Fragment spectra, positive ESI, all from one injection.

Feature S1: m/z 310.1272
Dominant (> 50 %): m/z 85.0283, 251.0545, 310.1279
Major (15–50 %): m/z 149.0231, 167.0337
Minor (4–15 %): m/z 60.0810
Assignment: Ion formula C15H20NO6+; adduct and structure open. Elutes at 9.2 min.
Peak formulas, by exact mass: 60.0810: C3H10N+ | 85.0283: C4H5O2+ | 149.0231: C8H5O3+ | 167.0337: C8H7O4+ | 251.0545: C12H11O6+ | 310.1279: C15H20NO6+ precursor

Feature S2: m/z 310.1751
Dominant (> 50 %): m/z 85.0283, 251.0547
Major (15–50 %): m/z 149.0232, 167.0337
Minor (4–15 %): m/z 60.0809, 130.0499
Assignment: Ion formula C15H24N3O4+; adduct and structure open. Another ion of the same compound would help confirm this. Elutes at 9.2 min.
Peak formulas, by exact mass: 60.0809: C3H10N+ | 85.0283: C4H5O2+ | 130.0499: C5H8NO3+ | 149.0232: C8H5O3+ | 167.0337: C8H7O4+

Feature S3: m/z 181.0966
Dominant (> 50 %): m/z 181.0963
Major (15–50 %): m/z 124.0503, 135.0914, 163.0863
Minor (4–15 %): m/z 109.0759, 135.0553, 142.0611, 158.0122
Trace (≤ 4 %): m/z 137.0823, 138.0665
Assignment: Ion formula C9H13N2O2+; adduct and structure open. Elutes at 9.2 min.
Peak formulas, by exact mass: 109.0759: C6H9N2+ | 135.0553: C7H7N2O+ | 135.0914: C8H11N2+ | 163.0863: C9H11N2O+ | 181.0963: C9H13N2O2+ precursor

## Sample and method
Sample origin: Homo sapiens
Method: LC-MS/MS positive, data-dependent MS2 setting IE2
Material: urine
Treatment: nonsmokers
Title: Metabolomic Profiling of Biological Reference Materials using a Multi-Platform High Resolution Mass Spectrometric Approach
